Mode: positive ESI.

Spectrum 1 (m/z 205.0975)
115.053	226	C9H7+ (C2H6N2O2 lost)
118.065	735	C8H8N+ (C3H5NO2 lost)
130.066	164	C9H8N+ (C2H5NO2 lost)
132.051	120
132.079	212	C9H10N+ (C2H3NO2 lost)
142.064	267	C10H8N+ (CH5NO2 lost)
143.072	386
144.081	395	C10H10N+ (CH3NO2 lost)
146.060	993	C9H8NO+ (C2H5NO lost)
159.090	297	C10H11N2+ (CH2O2 lost)
170.058	228	C11H8NO+ (H2O + NH3 lost)
188.069	999	C11H10NO2+ (NH3 lost)
189.073	367
205.101	145
Result: Tentative: Tryptophan (C11H12N2O2, [M+H]+), NC(Cc1c[nH]c2ccccc12)C(=O)O, or a close isomer. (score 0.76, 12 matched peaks). Elutes at 1.1 min.

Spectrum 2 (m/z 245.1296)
98.060	62	C5H8NO+
99.065	21
103.056	85	C8H7+
113.068	24
119.080	21	C4H11N2O2+
120.081	338	C8H10N+
121.085	26
153.067	46	C7H9N2O2+ (C7H8 lost)
154.073	394
155.075	54
172.110	60	C12H14N+ (C2H3NO2 lost)
199.119	22
217.133	79	C13H17N2O+ (CO lost)
245.127	999	precursor
Result: The ion is C14H17N2O2+. Elutes at 3.8 min.

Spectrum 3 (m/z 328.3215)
100.077	103
104.069	125	C4H10NO2+
132.005	96
135.001	116
208.976	98
244.922	111
251.062	129
267.828	112
273.124	105
274.171	120
282.284	98
310.307	999	C20H40NO+ (H2O lost)
311.311	315
328.320	881	precursor
Result: The ion is C20H42NO2+. Elutes at 9.3 min.
Candidates for C20H41NO2 [M+H]+, with the chance of each: 10% 2-aminoicosanoic acid, CCCCCCCCCCCCCCCCCCC(N)C(=O)O; 90% other

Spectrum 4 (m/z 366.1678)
130.160	64	C8H20N+
131.167	25
143.117	121	C7H15N2O+
167.993	34
194.009	157	C9H8NS2+
194.205	27
199.180	999	C11H23N2O+
200.135	24
200.182	108
237.014	229	C10H9N2OS2+
238.020	23
319.135	22
325.175	22
366.164	81	precursor
Result: C18H28N3OS2+; most likely C18H27N3OS2 as [M+H]+. No structure assigned. Elutes at 9.5 min.

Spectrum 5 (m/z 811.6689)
116.053	117
125.001	162	C2H6O4P+
184.074	999
221.983	117
391.311	110
418.848	128
421.145	115
587.840	119
602.874	124
606.858	117
741.573	124
767.782	140
770.498	146
808.091	169
Result: Fragments are those of a sphingomyelin. Mass fits SM 42:3;O2, C47H91N2O6P, as [M+H]+. Only the total of carbons and double bonds is known. Elutes at 10.6 min.

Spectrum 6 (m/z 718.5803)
166.063	146
172.112	141	C12H14N+
184.072	999	C5H15NO4P+
185.070	144
377.059	444
378.333	648	C24H44NO2+
379.056	220
379.101	156
379.332	247
380.065	161
381.045	146
577.550	328
578.559	212
718.584	371
Result: Lipid: PC O-32:1 (C40H80NO7P, [M+H]+). Elutes at 11.4 min.

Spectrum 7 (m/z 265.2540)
95.087	141	C7H11+
107.086	85	C8H11+
109.099	149	C8H13+
121.100	123	C9H13+
123.121	71
135.116	106	C10H15+
143.142	117	C9H19O+
149.131	141	C11H17+
153.127	82	C10H17O+
163.148	82	C12H19+
164.152	110
247.242	642	C18H31+ (H2O lost)
248.242	134
265.252	999	precursor
Result: The ion is C18H33O+. Elutes at 11.9 min.

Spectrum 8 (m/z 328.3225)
95.085	19	C7H11+
109.103	10	C8H13+
123.115	7	C9H15+
137.136	7
267.269	23	C18H35O+ (C2H7NO lost)
285.278	6	C18H37O2+ (C2H5N lost)
286.310	7	C18H40NO+ (C2H2O lost)
310.311	80	C20H40NO+ (H2O lost)
311.296	132	C20H39O2+ (NH3 lost)
312.298	38
326.311	5
328.322	999	precursor
Result: The ion is C20H42NO2+. Elutes at 11.9 min.

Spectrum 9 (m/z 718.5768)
174.950	136
184.072	999	C5H15NO4P+
185.074	230
242.880	118
264.264	132
295.126	132
381.293	190
508.570	123
575.545	203	C35H76O3P+
577.549	473
578.554	297
653.859	132
714.596	149
718.572	239	precursor
Result: Level 3: PC O-32:1 | C40H80NO7P | [M+H]+. Only the total of carbons and double bonds is known. Elutes at 12.7 min.

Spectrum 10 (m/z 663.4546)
150.130	118
383.135	93
384.141	94
439.204	949	C26H32O4P+
440.206	215
495.264	694	C30H40O4P+
496.265	311
551.322	247
607.389	423	C38H56O4P+ (C4H8 lost)
608.391	172
622.038	112
660.599	103
661.385	99
663.451	999	precursor
Result: C42H63O4P, [M+H]+: Tris(2,4-di-tert-butylphenyl)phosphate or an isomer (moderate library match). CC(C)(C)c1ccc(OP(=O)(Oc2ccc(C(C)(C)C)cc2C(C)(C)C)Oc2ccc(C(C)(C)C)cc2C(C)(C)C)c(C(C)(C)C)c1. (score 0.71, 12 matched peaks). Elutes at 13.2 min.

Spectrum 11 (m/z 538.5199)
172.116	86
282.279	999	C18H36NO+
283.278	273
300.289	297	C18H38NO2+
301.291	78
302.295	62
310.307	86	C20H40NO+
472.111	74
473.097	69
474.100	74
491.208	68
536.513	131
536.608	319
538.525	98
Result: The ion is C34H68NO3+. Elutes at 13.5 min.

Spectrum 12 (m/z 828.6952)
136.112	56	C9H14N+
150.127	76	C10H16N+
184.073	51	C12H10NO+
216.927	46
217.104	55	C10H17O5+
252.269	391	C17H34N+
264.269	999	C18H34N+
265.271	239
282.279	160	C18H36NO+
283.281	52
630.618	61	C42H80NO2+
648.627	59	C42H82NO3+
762.534	58
810.683	73	C48H92NO8+ (H2O lost)
Result: C48H94NO9+; most likely C48H93NO9 as [M+H]+. No structure assigned. Elutes at 13.5 min.
Candidates for C48H93NO9 [M+H]+, with the chance of each: 21% CCCCCCCCCCCCCC=CC(O)C(COC1OC(CO)C(O)C(O)C1O)NC(=O)OCCCCCCCCCCCCCCCCCCCCCCC; 79% other

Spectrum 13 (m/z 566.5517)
150.128	106	C10H16N+
264.264	162
282.278	999	C18H36NO+
283.283	164
284.281	104
300.289	425	C18H38NO2+
301.293	122
310.310	839	C20H40NO+
311.313	243
328.320	407	C20H42NO2+
329.325	119
548.534	93	C36H70NO2+ (H2O lost)
564.544	113
566.552	155	precursor
Result: C36H72NO3+; most likely C36H71NO3 as [M+H]+. No structure assigned. Class: Fatty Acyls. Elutes at 13.8 min.
Candidates for C36H71NO3 [M+H]+, with the chance of each: 8% CCCCCCCCCCCCCCCCCC(=O)NCCOC(=O)CCCCCCCCCCCCCCC (in silico); 6% CCCCCCCCCCCCCCCCCC(=O)OCCNC(=O)CCCCCCCCCCCCCCC (in silico); 5% N-hexadecanoyl-N-(2-hydroxyethyl)octadecanamide, CCCCCCCCCCCCCCCCCC(=O)N(CCO)C(=O)CCCCCCCCCCCCCCC; 81% other

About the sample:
Source given for the study: mixed oral bacterial isolates
Mass spectrometer: maXis
Preparation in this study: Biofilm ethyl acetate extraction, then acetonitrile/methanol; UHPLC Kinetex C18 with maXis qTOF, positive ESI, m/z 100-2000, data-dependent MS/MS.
Material: biofilm extract
Dataset: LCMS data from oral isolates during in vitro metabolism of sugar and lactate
Tags: oral bacteria
